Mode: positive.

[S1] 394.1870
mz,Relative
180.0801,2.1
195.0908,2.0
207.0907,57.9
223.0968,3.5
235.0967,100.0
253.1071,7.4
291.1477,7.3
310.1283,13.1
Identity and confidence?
C21H24N5O3+; most likely C21H23N5O3 as [M+H]+. No structure assigned. Class: Carboxylic acids and derivatives. Elutes at 7.3 min.
Chance of each structure for C21H23N5O3 [M+H]+: 49% CCCCC(=O)N(CC(=O)O)Cc1ccc(-c2ccccc2-c2nn[nH]n2)cc1; 4% CCCCC(=O)OCC(=O)NCc1ccc(-c2ccccc2-c2nn[nH]n2)cc1; 47% other
Annotated peaks: m/z 310.1283 C16H16N5O2+ loss of C5H8O; m/z 291.1477 C19H19N2O+ loss of C2H5N3O2; m/z 253.1071 C14H13N4O+ loss of C7H11NO2; m/z 235.0967 C14H11N4+ loss of C7H13NO3; m/z 207.0907 C14H11N2+ loss of C7H13N3O3

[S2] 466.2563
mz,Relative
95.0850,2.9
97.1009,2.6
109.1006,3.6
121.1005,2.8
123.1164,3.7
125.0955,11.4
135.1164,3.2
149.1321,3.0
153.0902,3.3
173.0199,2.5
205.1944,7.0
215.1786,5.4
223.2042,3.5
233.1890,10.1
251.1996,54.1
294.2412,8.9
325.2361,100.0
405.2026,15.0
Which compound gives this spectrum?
Ion formula C21H41NO8P+; adduct and structure open. Class: Glycerophospholipids. Elutes at 7.3 min.
Annotated peaks: m/z 405.2026 C19H34O7P+ loss of C2H7NO; m/z 325.2361 C19H33O4+ loss of C2H8NO4P; m/z 294.2412 C18H32NO2+ loss of C3H9O6P; m/z 251.1996 C16H27O2+; m/z 233.1890 C16H25O+; m/z 215.1786 C16H23+; m/z 205.1944 C15H25+; m/z 125.0955 C8H13O+

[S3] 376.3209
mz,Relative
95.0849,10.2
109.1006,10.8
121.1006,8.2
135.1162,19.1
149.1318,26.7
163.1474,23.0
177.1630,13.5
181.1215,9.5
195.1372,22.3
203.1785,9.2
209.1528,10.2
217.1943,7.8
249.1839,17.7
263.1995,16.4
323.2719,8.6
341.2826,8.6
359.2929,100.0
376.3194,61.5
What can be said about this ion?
Ion formula C24H42NO2+; adduct and structure open. Elutes at 7.4 min.
Annotated peaks: m/z 376.3194 C24H42NO2+ (precursor); m/z 359.2929 C24H39O2+ loss of NH3; m/z 341.2826 C24H37O+ loss of H2O + NH3; m/z 323.2719 C24H35+ loss of 2 H2O + NH3; m/z 263.1995 C17H27O2+ loss of C7H15N; m/z 249.1839 C16H25O2+ loss of C8H17N; m/z 217.1943 C16H25+ loss of C8H17NO2; m/z 209.1528 C13H21O2+ loss of C11H21N; m/z 203.1785 C15H23+ loss of C9H19NO2; m/z 195.1372 C12H19O2+ loss of C12H23N; m/z 181.1215 C11H17O2+ loss of C13H25N; m/z 177.1630 C13H21+ loss of C11H21NO2; m/z 163.1474 C12H19+; m/z 149.1318 C11H17+; m/z 135.1162 C10H15+; m/z 121.1006 C9H13+; m/z 109.1006 C8H13+; m/z 95.0849 C7H11+

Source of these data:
Source given for the study: environmental samples
Acquired on: LTQ Orbitrap Elite
Material: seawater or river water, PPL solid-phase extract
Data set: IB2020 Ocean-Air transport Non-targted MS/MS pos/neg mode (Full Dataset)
